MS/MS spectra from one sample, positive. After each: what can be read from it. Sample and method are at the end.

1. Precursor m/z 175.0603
55.0548 30.6 = C4H7+ (C3H4O5 lost)
69.0339 100.0 = C4H5O+ (C3H6O4 lost)
79.0545 36.1 = C6H7+ (CH4O5 lost)
83.0494 82.3 = C5H7O+ (C2H4O4 lost)
85.0285 37.2 = C4H5O2+ (C3H6O3 lost)
87.0441 61.7 = C4H7O2+ (C3H4O3 lost)
99.0440 27.1 = C5H7O2+ (C2H4O3 lost)
106.9920 32.7
111.0441 42.7 = C6H7O2+ (CH2O2 + H2O lost)
125.0027 81.6
129.0552 31.5 = C6H9O3+ (CH2O2 lost)
147.0653 53.8 = C6H11O4+ (CO lost)
151.9378 75.1
156.1387 69.3
Best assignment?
Ion formula C7H11O5+; adduct and structure open. (p = 0.99). tR 1.6 min.
Possible structures (probability): 29% O=COC1COC2C(O)COC12 as [M+H]+ | 6% O=COC(CO)C1OCC(O)C1O as [M+H-H2O]+ | 3% [2-(3,4-dihydroxyoxolan-2-yl)-2-hydroxyethyl] formate, O=COCC(O)C1OCC(O)C1O as [M+H-H2O]+ | 62% other

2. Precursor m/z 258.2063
62.0605 8.2 = C2H8NO+ (C12H20O2 lost)
81.0700 7.2 = C6H9+ (C8H19NO3 lost)
84.0809 5.5 = C5H10N+ (C9H18O3 lost)
84.9598 2.9
86.0965 5.6 = C5H12N+ (C9H16O3 lost)
102.0915 100.0 = C5H12NO+ (C9H16O2 lost)
123.1170 30.1 = C9H15+ (C5H13NO3 lost)
139.0754 4.6 = C8H11O2+ (C6H17NO lost)
152.0709 7.3
167.0705 4.9
180.0657 5.8
212.0916 2.8
240.0866 5.3
258.2065 70.9 = C14H28NO3+ (precursor)
Annotation?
Ion formula C14H28NO3+; adduct and structure open. (p = 0.98). tR 1.6 min.

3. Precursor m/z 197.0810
73.0288 31.3 = C3H5O2+ (C7H8O2 lost)
81.0701 13.8 = C6H9+ (C4H4O4 lost)
91.0543 7.7 = C7H7+ (C3H6O4 lost)
95.0493 25.9 = C6H7O+ (C4H6O3 lost)
109.0650 7.2 = C7H9O+ (C3H4O3 lost)
109.1013 7.2 = C8H13+ (C2O4 lost)
125.0599 24.5 = C7H9O2+ (C3H4O2 lost)
133.1014 8.0
137.0599 14.5 = C8H9O2+ (C2H4O2 lost)
137.0961 8.3
141.0546 25.7 = C7H9O3+ (C3H4O lost)
151.0392 100.0 = C8H7O3+ (C2H6O lost)
179.0701 32.5 = C10H11O3+ (H2O lost)
179.1066 10.9
Which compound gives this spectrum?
Ion C10H13O4+, likely [M+H]+ of C10H12O4; structure open. (p = 0.92). tR 1.6 min.
Possible structures for C10H12O4 [M+H]+ (probability): 11% beta-Hydroxypropiovanillone, COc1cc(C(=O)CCO)ccc1O | 89% other

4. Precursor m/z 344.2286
72.0810 2.8
86.0602 2.4
86.0965 6.6
87.0441 2.7
89.0598 100.0 = C4H9O2+ (*CCOCCO)
133.0861 60.5 = C6H13O3+ (*CCOCCOCCO)
134.0894 2.4
168.1389 2.9
177.1124 12.0 = C8H17O4+ (*CCOCCOCCOCCO)
186.1239 2.7
239.1496 2.1
283.1747 2.7
327.2012 27.5 = C14H31O8+ (NH3 lost)
328.2046 2.2
Annotation?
[M+NH4]+ of C14H30O8: heptaethylene glycol, OCCOCCOCCOCCOCCOCCOCCO. (p = 0.96). tR 1.6 min.
Possible structures for C14H30O8 [M+NH4]+ (probability): 96% heptaethylene glycol, OCCOCCOCCOCCOCCOCCOCCO | 4% other

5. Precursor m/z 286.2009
70.0655 5.1 = C4H8N+
72.0811 41.3 = C4H10N+
73.0289 9.4 = C3H5O2+
83.0854 1.1
84.9598 1.2
86.0964 7.3 = C5H12N+
90.0914 5.9 = C4H12NO+ (C11H16O3 lost)
116.0707 10.2 = C5H10NO2+ (C10H18O2 lost)
118.0864 100.0 = C5H12NO2+ (C10H16O2 lost)
143.1181 3.8
177.0672 1.9
197.1182 1.6
268.1908 2.2
286.2016 13.1 = C15H28NO4+ (precursor)
Best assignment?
Ion formula C15H28NO4+; adduct and structure open. Class: Carboxylic acids and derivatives. (p = 0.98). tR 1.6 min.

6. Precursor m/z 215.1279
81.0701 80.6 = C6H9+ (C5H10O4 lost)
95.0492 57.6 = C6H7O+ (C5H12O3 lost)
95.0856 84.1 = C7H11+ (C4H8O4 lost)
101.0598 38.0 = C5H9O2+ (C6H10O2 lost)
111.0442 44.4 = C6H7O2+ (C5H12O2 lost)
115.0755 27.1 = C6H11O2+ (C5H8O2 lost)
119.0857 28.8 = C9H11+ (C2H8O4 lost)
123.0806 47.7 = C8H11O+ (C3H8O3 lost)
129.0547 100.0 = C6H9O3+ (C5H10O lost)
133.1013 29.8 = C10H13+ (CH6O4 lost)
141.0547 89.7 = C7H9O3+ (C4H10O lost)
155.0704 26.4 = C8H11O3+ (C3H8O lost)
197.1172 25.6 = C11H17O3+ (H2O lost)
215.1258 28.0 = C11H19O4+ (precursor)
What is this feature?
Ion C11H19O4+, likely [M+H]+ of C11H18O4; structure open. (p = 0.95). tR 1.6 min.

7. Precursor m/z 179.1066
56.9653 6.4
73.0287 16.6 = C3H5O2+ (C8H10 lost)
91.0543 12.0 = C7H7+ (C4H8O2 lost)
97.0648 7.2 = C6H9O+ (C5H6O lost)
105.0700 20.4 = C8H9+ (C3H6O2 lost)
119.0493 10.8 = C8H7O+ (C3H8O lost)
119.0857 47.3 = C9H11+ (C2H4O2 lost)
133.1013 100.0 = C10H13+ (CH2O2 lost)
134.1043 8.2
137.0604 6.1 = C8H9O2+ (C3H6 lost)
137.0963 11.2 = C9H13O+ (C2H2O lost)
155.9750 8.2
161.0963 17.9 = C11H13O+ (H2O lost)
179.1065 17.9 = C11H15O2+ (precursor)
Identity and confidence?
Ion formula C11H15O2+; adduct and structure open. (p = 1.00). tR 1.6 min.

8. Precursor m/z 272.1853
58.0656 100.0 = C3H8N+
81.0701 7.9 = C6H9+ (C8H17NO4 lost)
84.0810 7.0 = C5H10N+ (C9H16O4 lost)
84.9599 3.4
95.0857 2.0
115.0390 6.6 = C5H7O3+ (C9H19NO lost)
123.1169 25.7 = C9H15+ (C5H11NO4 lost)
140.1435 9.1 = C9H18N+ (C5H8O4 lost)
169.0506 3.2
192.9105 3.8
248.9006 1.7
254.1746 3.2
266.9108 2.0
272.1856 94.4 = C14H26NO4+ (precursor)
Which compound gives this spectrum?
Ion C14H26NO4+, likely [M+H]+ of C14H25NO4; structure open. (p = 0.97). tR 1.6 min.
Possible structures for C14H25NO4 [M+H]+ (probability): 25% COC(=O)CCC(=O)OC1CC(C)(C)NC(C)(C)C1 | 23% CC1(C)CC(OC(=O)CCCC(=O)O)CC(C)(C)N1 | 4% CC(CC(=O)OC1CC(C)(C)NC(C)(C)C1)C(=O)O | 48% other

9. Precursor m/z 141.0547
56.9427 5.4
56.9653 4.3
67.0546 4.8 = C5H7+ (C2H2O3 lost)
72.9375 13.6
81.0701 8.7
90.9478 11.1
95.0493 100.0 = C6H7O+ (CH2O2 lost)
95.0856 5.6
96.0526 4.6
97.0649 16.2 = C6H9O+ (CO2 lost)
99.0441 5.8 = C5H7O2+ (C2H2O lost)
113.9638 38.0
131.9744 17.8
141.0552 5.1 = C7H9O3+ (precursor)
Best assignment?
Ion formula C7H9O3+; adduct and structure open. (p = 1.00). tR 1.7 min.

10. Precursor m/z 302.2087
70.0655 10.7 = C4H8N+
72.0811 63.4 = C4H10N+
86.0966 53.2 = C5H12N+
118.0862 5.0 = C5H12NO2+ (C9H16N2O2 lost)
132.1020 7.5 = C6H14NO2+ (C8H14N2O2 lost)
143.1181 100.0 = C7H15N2O+ (C7H13NO3 lost)
157.1339 23.1 = C8H17N2O+ (C6H11NO3 lost)
163.1119 7.2 = C11H15O+ (C3H13N3O3 lost)
164.1159 3.1
171.1129 31.4 = C8H15N2O2+ (C6H13NO2 lost)
185.1287 16.0 = C9H17N2O2+ (C5H11NO2 lost)
189.1238 7.5 = C8H17N2O3+ (C6H11NO lost)
283.1545 3.6
285.1302 3.4
What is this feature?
Ion C14H28N3O4+, likely [M+H]+ of C14H27N3O4; structure open. (p = 0.98). tR 1.7 min.
Possible structures for C14H27N3O4 [M+H]+ (probability): 17% Ala-Val-Ile, CCC(C)C(NC(=O)C(NC(=O)C(C)N)C(C)C)C(=O)O | 12% Ala-Val-Leu, CC(C)CC(NC(=O)C(NC(=O)C(C)N)C(C)C)C(=O)O | 71% other

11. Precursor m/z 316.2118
62.0605 5.7 = C2H8NO+
81.0701 6.1 = C6H9+
84.0810 3.0
95.0859 1.1
102.0915 100.0 = C5H12NO+
103.0947 2.4
115.0391 3.9
123.1169 21.4 = C9H15+ (C7H15NO5 lost)
124.1204 1.1
128.1070 3.6
133.0497 1.3
184.1698 1.7
201.0433 1.4
316.2120 45.8 = C16H30NO5+ (precursor)
Best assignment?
Ion C16H30NO5+, likely [M+H]+ of C16H29NO5; structure open. (p = 0.91). tR 1.7 min.
Possible structures for C16H29NO5 [M+H]+ (probability): 11% COC(=O)CCC(=O)OCCN1C(C)(C)CC(O)CC1(C)C | 3% CC1(C)CC(OC(=O)CCCC(=O)O)CC(C)(C)N1CCO (in silico) | 3% COC(=O)CCC(=O)OC1CC(C)(C)N(CCO)C(C)(C)C1 (in silico) | 83% other

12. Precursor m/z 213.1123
55.0184 51.9 = C3H3O+ (C8H14O3 lost)
57.0340 47.0 = C3H5O+ (C8H12O3 lost)
93.0700 100.0 = C7H9+ (C4H8O4 lost)
97.0649 28.9 = C6H9O+ (C5H8O3 lost)
103.0391 66.4 = C4H7O3+ (C7H10O lost)
111.0442 69.2 = C6H7O2+ (C5H10O2 lost)
111.0806 51.6 = C7H11O+ (C4H6O3 lost)
121.0649 61.7 = C8H9O+ (C3H8O3 lost)
129.0549 29.5 = C6H9O3+ (C5H8O lost)
135.0805 55.3 = C9H11O+ (C2H6O3 lost)
139.0755 49.7 = C8H11O2+ (C3H6O2 lost)
149.0964 72.9 = C10H13O+ (CH2O2 + H2O lost)
163.0755 56.2 = C10H11O2+ (CH6O2 lost)
213.1129 59.6 = C11H17O4+ (precursor)
What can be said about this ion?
Ion formula C11H17O4+; adduct and structure open. (p = 0.99). tR 1.7 min.

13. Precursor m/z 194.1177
58.0656 17.9 = C3H8N+ (C8H8O2 lost)
59.0497 4.3 = C3H7O+ (C8H9NO lost)
81.0336 2.8 = C5H5O+ (C6H11NO lost)
89.0598 4.1
93.0699 2.1
107.0493 4.3 = C7H7O+ (C4H9NO lost)
121.0650 12.0 = C8H9O+ (C3H7NO lost)
135.0442 53.7 = C8H7O2+ (C3H9N lost)
135.0802 5.2 = C9H11O+ (C2H5NO lost)
149.0963 7.3 = C10H13O+ (CH3NO lost)
163.0755 5.8 = C10H11O2+ (CH5N lost)
170.9732 2.5
180.0292 4.0
194.1178 100.0 = C11H16NO2+ (precursor)
Identity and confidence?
Ion formula C11H16NO2+; adduct and structure open. (p = 0.98). tR 1.7 min.

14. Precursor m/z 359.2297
70.0655 27.9 = C4H8N+
72.0811 100.0 = C4H10N+
86.0966 75.1 = C5H12N+
102.0551 7.5 = C4H8NO2+
116.0707 6.2 = C5H10NO2+
117.1027 8.4 = C5H13N2O+
143.1183 18.8 = C7H15N2O+
171.1124 7.7 = C8H15N2O2+ (C8H16N2O3 lost)
189.1234 8.3 = C8H17N2O3+ (C8H14N2O2 lost)
201.1241 9.3 = C9H17N2O3+ (C7H14N2O2 lost)
215.1381 7.4 = C10H19N2O3+ (C6H12N2O2 lost)
228.1339 9.3 = C10H18N3O3+ (C6H13NO2 lost)
229.1186 14.6 = C10H17N2O4+ (C6H14N2O lost)
243.1351 7.8 = C11H19N2O4+ (C5H12N2O lost)
Best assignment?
Ion C16H31N4O5+, likely [M+H]+ of C16H30N4O5; structure open. (p = 0.91). tR 1.8 min.

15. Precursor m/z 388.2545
86.0964 2.2
87.0442 3.9
89.0598 100.0 = C4H9O2+ (*CCOCCO)
90.0631 2.4
107.0705 2.0
131.0708 1.5
133.0860 60.4 = C6H13O3+ (*CCOCCOCCO)
134.0897 2.0
177.1124 17.5 = C8H17O4+ (*CCOCCOCCOCCO)
221.1389 1.9
283.1747 2.2
327.2009 1.8
371.2279 18.8 = C16H35O9+ (NH3 lost)
372.2319 2.1
What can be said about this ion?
[M+NH4]+ of C16H34O9: Octaethylene glycol, OCCOCCOCCOCCOCCOCCOCCOCCO. (p = 0.90). tR 1.8 min.
Possible structures for C16H34O9 [M+NH4]+ (probability): 90% Octaethylene glycol, OCCOCCOCCOCCOCCOCCOCCOCCO | 10% other

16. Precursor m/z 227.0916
55.0184 10.7 = C3H3O+ (C8H12O4 lost)
73.0287 43.8 = C3H5O2+ (C8H10O3 lost)
109.0650 10.2 = C7H9O+ (C4H6O4 lost)
121.0648 32.2 = C8H9O+ (C3H6O4 lost)
123.0441 15.8 = C7H7O2+ (C4H8O3 lost)
123.0807 10.6 = C8H11O+ (C3H4O4 lost)
140.0469 48.2 = C7H8O3+•
155.0705 90.8 = C8H11O3+ (C3H4O2 lost)
163.0754 14.0 = C10H11O2+ (CH2O2 + H2O lost)
163.9404 11.0
171.0650 10.6 = C8H11O4+ (C3H4O lost)
181.0498 100.0 = C9H9O4+ (C2H6O lost)
195.1016 15.1
209.0810 31.7 = C11H13O4+ (H2O lost)
Identity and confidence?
Ion C11H15O5+, likely [M+H]+ of C11H14O5; structure open. (p = 0.96). tR 1.8 min.
Possible structures for C11H14O5 [M+H]+ (probability): 44% COc1cc(C(=O)CCO)cc(OC)c1O | 3% COc1cc(C(=O)CCO)cc(CO)c1O | 53% other

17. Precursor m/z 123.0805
55.0548 3.2
56.9653 31.1
67.0546 15.0 = C5H7+ (C3H4O lost)
70.0129 14.4
79.0181 100.0 = C5H3O+ (C3H8 lost)
79.0545 10.6 = C6H7+ (C2H4O lost)
81.0701 44.6 = C6H9+ (C2H2O lost)
88.0233 55.8
93.0700 3.5
95.0492 7.8 = C6H7O+ (C2H4 lost)
95.0856 22.2 = C7H11+ (CO lost)
97.0285 3.2
100.0243 2.2
123.0806 15.9 = C8H11O+ (precursor)
What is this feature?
Ion C8H11O+, likely [M+H]+ of C8H10O; structure open. (p = 0.97). tR 1.8 min.

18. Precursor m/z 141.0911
55.0547 4.8 = C4H7+ (C4H6O2 lost)
56.9427 5.6
56.9653 6.2
67.0546 14.0 = C5H7+ (C3H6O2 lost)
72.9374 12.9
74.0967 4.2
79.0545 8.9 = C6H7+ (C2H6O2 lost)
81.0701 100.0 = C6H9+ (C2H4O2 lost)
90.9478 8.5
95.0856 68.6 = C7H11+ (CH2O2 lost)
99.0806 7.9 = C6H11O+ (C2H2O lost)
113.9638 38.3
123.0805 12.5 = C8H11O+ (H2O lost)
131.9744 17.1
Which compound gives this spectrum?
Ion formula C8H13O2+; adduct and structure open. (p = 1.00). tR 1.8 min.

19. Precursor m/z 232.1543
67.0547 16.3 = C5H7+ (C6H15NO4 lost)
79.0545 22.3 = C6H7+ (C5H15NO4 lost)
81.0701 63.8 = C6H9+ (C5H13NO4 lost)
86.0965 17.4
93.0700 56.6 = C7H9+ (C4H13NO4 lost)
95.0491 20.3 = C6H7O+ (C5H15NO3 lost)
95.0856 100.0 = C7H11+ (C4H11NO4 lost)
111.0806 18.4 = C7H11O+ (C4H11NO3 lost)
123.0806 89.6 = C8H11O+ (C3H11NO3 lost)
137.0600 18.8 = C8H9O2+ (C3H13NO2 lost)
141.0909 23.4 = C8H13O2+ (C3H9NO2 lost)
197.0483 12.7
197.1172 18.2 = C11H17O3+ (H2O + NH3 lost)
215.0600 7.6
What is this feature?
Ion C11H22NO4+, likely [M+NH4]+ of C11H18O4; structure open. (p = 0.99). tR 1.8 min.

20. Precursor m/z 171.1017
55.0548 54.6 = C4H7+ (C5H8O3 lost)
72.0448 12.6
79.0545 12.8 = C6H7+ (C3H8O3 lost)
83.0857 100.0 = C6H11+ (C3H4O3 lost)
88.9527 14.3
89.0711 20.8
93.0700 13.4 = C7H9+ (C2H6O3 lost)
97.1013 21.0 = C7H13+ (C2H2O3 lost)
107.0856 35.4 = C8H11+ (CH2O2 + H2O lost)
111.0806 22.8 = C7H11O+ (C2H4O2 lost)
125.0963 43.8 = C8H13O+ (CH2O2 lost)
129.0701 12.4
130.9666 18.1
148.9773 37.1
Annotation?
Ion formula C9H15O3+; adduct and structure open. (p = 1.00). tR 1.9 min.

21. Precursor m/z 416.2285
81.0701 12.7 = C6H9+
84.0810 9.5 = C5H10N+
99.0441 6.6 = C5H7O2+
102.0914 8.7 = C5H12NO+
115.0390 7.7 = C5H7O3+
123.1169 40.6 = C9H15+
145.0496 7.3 = C6H9O4+
159.0654 26.0 = C7H11O4+
176.0920 4.8 = C7H14NO4+
202.1075 36.0 = C9H16NO4+
216.1234 100.0 = C10H18NO4+
217.1269 5.2
242.1389 4.1 = C12H20NO4+ (C8H14O4 lost)
416.2283 44.5 = C20H34NO8+ (precursor)
What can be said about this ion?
Ion C20H34NO8+, likely [M+H]+ of C20H33NO8; structure open. (p = 0.96). tR 1.9 min.

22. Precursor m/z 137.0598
55.0184 5.9 = C3H3O+ (C5H6O lost)
55.9350 6.9
56.9653 9.0
67.0546 14.9 = C5H7+ (C3H2O2 lost)
79.0545 59.2 = C6H7+ (C2H2O2 lost)
81.0338 100.0 = C5H5O+ (C3H4O lost)
81.0701 46.2 = C6H9+ (C2O2 lost)
91.0543 23.6 = C7H7+ (CH2O2 lost)
95.0493 12.4 = C6H7O+ (C2H2O lost)
95.0855 4.0
109.0650 33.8 = C7H9O+ (CO lost)
119.0491 7.0 = C8H7O+ (H2O lost)
128.9509 9.1
137.0599 45.3 = C8H9O2+ (precursor)
Best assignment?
Ion formula C8H9O2+; adduct and structure open. (p = 1.00). tR 1.9 min.

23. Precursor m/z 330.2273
72.0811 3.1
76.0760 11.1 = C3H10NO+
81.0701 8.9 = C6H9+
84.0809 5.0 = C5H10N+
86.0966 3.1
95.0856 1.6
97.0649 1.4
102.0915 13.7 = C5H12NO+
115.0394 5.4 = C5H7O3+
116.1072 100.0 = C6H14NO+
123.1170 31.7 = C9H15+
142.1226 3.5
249.1481 1.4
330.2279 54.7 = C17H32NO5+ (precursor)
What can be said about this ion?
Ion C17H32NO5+, likely [M+H]+ of C17H31NO5; structure open. (p = 0.95). tR 1.9 min.
Possible structures for C17H31NO5 [M+H]+ (probability): 9% COCCN1C(C)(C)CC(OC(=O)CCCC(=O)O)CC1(C)C (in silico) | 6% COCCN1C(C)(C)CC(OC(=O)CCC(=O)OC)CC1(C)C (in silico) | 85% other

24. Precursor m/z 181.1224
57.0704 25.7 = C4H9+ (C7H8O2 lost)
81.0337 4.0 = C5H5O+ (C6H12O lost)
83.0493 34.4 = C5H7O+ (C6H10O lost)
95.0492 11.0 = C6H7O+ (C5H10O lost)
97.0649 16.4 = C6H9O+ (C5H8O lost)
107.0492 4.3 = C7H7O+ (C4H10O lost)
107.0856 4.3 = C8H11+ (C3H6O2 lost)
121.1013 9.4 = C9H13+ (C2H4O2 lost)
125.0599 100.0 = C7H9O2+ (C4H8 lost)
135.1169 4.1 = C10H15+ (CH2O2 lost)
145.1014 7.3 = C11H13+ (2 H2O lost)
163.1119 96.3 = C11H15O+ (H2O lost)
164.1154 6.3
181.1224 41.8 = C11H17O2+ (precursor)
Identity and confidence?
Ion formula C11H17O2+; adduct and structure open. (p = 1.00). tR 1.9 min.

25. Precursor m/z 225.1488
81.0701 9.5 = C6H9+ (C7H12O3 lost)
85.0286 93.9 = C4H5O2+ (C9H16O lost)
95.0856 3.6
107.0856 2.9
109.1013 11.7 = C8H13+ (C5H8O3 lost)
121.1013 7.5 = C9H13+ (C4H8O3 lost)
123.1169 100.0 = C9H15+ (C4H6O3 lost)
124.1203 4.4
125.0598 6.2 = C7H9O2+ (C6H12O lost)
147.1170 3.7
149.0963 10.8 = C10H13O+ (C3H8O2 lost)
189.1276 6.1 = C13H17O+ (2 H2O lost)
207.1382 22.1 = C13H19O2+ (H2O lost)
225.1474 2.9 = C13H21O3+ (precursor)
Best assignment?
Ion formula C13H21O3+; adduct and structure open. (p = 1.00). tR 1.9 min.

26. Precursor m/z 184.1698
62.0605 71.2 = C2H8NO+ (C9H14 lost)
67.0546 8.7 = C5H7+ (C6H15NO lost)
69.0338 12.5 = C4H5O+ (C7H17N lost)
79.0545 9.8 = C6H7+ (C5H15NO lost)
81.0701 63.2 = C6H9+ (C5H13NO lost)
84.9599 50.1
95.0857 14.5 = C7H11+ (C4H11NO lost)
102.9702 10.2
113.9640 8.6
117.9800 8.9
123.1170 100.0 = C9H15+ (C2H7NO lost)
125.0600 10.3
135.0442 18.3
143.9971 12.0
Which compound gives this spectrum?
Ion formula C11H22NO+; adduct and structure open. (p = 0.99). tR 1.9 min.

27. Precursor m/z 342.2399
70.0655 81.8 = C4H8N+
71.0688 1.9
86.0966 20.0 = C5H12N+
87.0440 1.9
98.0600 2.1 = C5H8NO+
99.0441 3.0
109.1012 3.1
116.0705 2.4
123.0805 2.0
183.1496 10.2 = C10H19N2O+ (C7H13NO3 lost)
211.1446 10.7 = C11H19N2O2+ (C6H13NO2 lost)
229.1550 100.0 = C11H21N2O3+ (C6H11NO lost)
230.1586 7.1
342.2391 13.8 = C17H32N3O4+ (precursor)
What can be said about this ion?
Putatively diprotin A (C17H31N3O4, [M+H]+): CCC(C)C(N)C(=O)N1CCCC1C(=O)NC(C(=O)O)C(C)CC Regioisomers cannot be ruled out by MS2. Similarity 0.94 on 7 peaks. tR 2.0 min.

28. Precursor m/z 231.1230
55.0548 38.4 = C4H7+ (C7H12O5 lost)
67.0547 26.6 = C5H7+ (C6H12O5 lost)
72.0812 24.6
81.0338 25.5 = C5H5O+ (C6H14O4 lost)
83.0858 100.0 = C6H11+ (C5H8O5 lost)
95.0492 24.3 = C6H7O+ (C5H12O4 lost)
97.0648 24.5 = C6H9O+ (C5H10O4 lost)
111.0805 83.4 = C7H11O+ (C4H8O4 lost)
121.0649 32.7 = C8H9O+ (C3H10O4 lost)
157.0861 29.5 = C8H13O3+ (C3H6O2 lost)
175.0965 73.2 = C8H15O4+ (C3H4O lost)
189.1274 55.9
213.1121 56.2 = C11H17O4+ (H2O lost)
231.1213 61.2 = C11H19O5+ (precursor)
Annotation?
Formula C11H18O5 ([M+H]+), rings plus double bonds: 3. No structure assigned. tR 2.0 min.

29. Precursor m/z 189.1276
105.0701 5.1 = C8H9+ (C5H8O lost)
119.0857 11.5 = C9H11+ (C4H6O lost)
131.0859 2.9 = C10H11+ (C3H6O lost)
133.0649 3.7 = C9H9O+ (C4H8 lost)
143.0857 4.0 = C11H11+ (C2H6O lost)
145.1014 22.7 = C11H13+ (C2H4O lost)
147.0804 4.4 = C10H11O+ (C3H6 lost)
147.1170 26.6 = C11H15+ (C2H2O lost)
156.0936 23.2 = C12H12+•
159.1171 10.9 = C12H15+ (CH2O lost)
171.1171 56.1 = C13H15+ (H2O lost)
172.1204 4.5
174.1040 4.4
189.1276 100.0 = C13H17O+ (precursor)
Identity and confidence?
Ion formula C13H17O+; adduct and structure open. (p = 1.00). tR 2.0 min.

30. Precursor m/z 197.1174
91.0543 7.4 = C7H7+ (C4H10O3 lost)
93.0701 12.5 = C7H9+ (C4H8O3 lost)
95.0492 6.6 = C6H7O+ (C5H10O2 lost)
105.0700 7.6 = C8H9+ (C3H8O3 lost)
107.0856 38.3 = C8H11+ (C3H6O3 lost)
109.1013 8.5 = C8H13+ (C3H4O3 lost)
119.0857 7.7 = C9H11+ (C2H6O3 lost)
133.1013 39.7 = C10H13+ (CH2O2 + H2O lost)
135.1170 50.6 = C10H15+ (CH2O3 lost)
137.0963 7.7 = C9H13O+ (C2H4O2 lost)
155.1071 6.4
161.0963 33.1 = C11H13O+ (2 H2O lost)
179.1068 100.0 = C11H15O2+ (H2O lost)
197.1176 70.4 = C11H17O3+ (precursor)
What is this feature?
[M+H]+ of Loliolide (C11H16O3); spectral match. CC1(C)CC(O)CC2(C)OC(=O)C=C12. tR 2.0 min.

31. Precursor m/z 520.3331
73.0652 1.9 = C4H9O+
87.0442 9.2 = C4H7O2+
89.0598 100.0 = C4H9O2+ (*CCOCCO)
90.0630 1.9
107.0705 1.9
131.0706 2.5 = C6H11O3+
133.0861 62.8 = C6H13O3+ (*CCOCCOCCO)
134.0896 1.6
175.0967 1.8 = C8H15O4+
177.1124 19.2 = C8H17O4+ (*CCOCCOCCOCCO)
221.1383 2.5 = C10H21O5+ (*CCOCCOCCOCCOCCO)
283.1754 1.7
447.3483 2.5
503.3068 6.0 = C22H47O12+ (NH3 lost)
Best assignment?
Neutral formula C22H46O12 ([M+NH4]+); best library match undecaethylene glycol, SMILES OCCOCCOCCOCCOCCOCCOCCOCCOCCOCCOCCO. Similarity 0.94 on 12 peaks. tR 2.0 min.

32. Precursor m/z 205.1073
59.0497 100.0 = C3H7O+ (C6H10O4 lost)
60.0530 1.7
69.0339 15.3 = C4H5O+ (C5H12O4 lost)
87.0442 79.0 = C4H7O2+ (C5H10O3 lost)
88.0477 1.5
101.0599 68.4 = C5H9O2+ (C4H8O3 lost)
102.0631 1.5
105.0548 5.8 = C4H9O3+ (C5H8O2 lost)
119.0705 32.8 = C5H11O3+ (C4H6O2 lost)
What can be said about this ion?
Ion C9H17O5+, likely [M+H]+ of C9H16O5; structure open. (p = 0.98). tR 2.0 min.
Possible structures for C9H16O5 [M+H]+ (probability): 11% [(2R)-4-methoxy-4-oxobutan-2-yl] (3R)-3-hydroxybutanoate, COC(=O)CC(C)OC(=O)CC(C)O (in silico) | 89% other

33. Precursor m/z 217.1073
55.0548 9.3 = C4H7+ (C6H10O5 lost)
83.0494 18.7 = C5H7O+ (C5H10O4 lost)
85.0650 3.5
89.0599 16.6 = C4H9O2+ (C6H8O3 lost)
101.0599 16.2 = C5H9O2+ (C5H8O3 lost)
111.0442 65.2 = C6H7O2+ (C4H10O3 lost)
127.0754 5.3 = C7H11O2+ (C3H6O3 lost)
129.0548 22.1 = C6H9O3+ (C4H8O2 lost)
155.0705 100.0 = C8H11O3+ (C2H6O2 lost)
156.0740 4.6
173.0811 93.5 = C8H13O4+ (C2H4O lost)
174.0844 3.7
199.0970 8.9 = C10H15O4+ (H2O lost)
217.1074 67.1 = C10H17O5+ (precursor)
Best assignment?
Ion formula C10H17O5+; adduct and structure open. (p = 0.99). tR 2.0 min.

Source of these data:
Source given for the study: environmental samples
MS platform: Q Exactive
Preparation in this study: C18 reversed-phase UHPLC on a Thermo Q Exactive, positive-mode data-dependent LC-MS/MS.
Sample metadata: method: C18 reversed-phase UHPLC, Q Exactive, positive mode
Data set: EMP 500 Metabolomics
Tags: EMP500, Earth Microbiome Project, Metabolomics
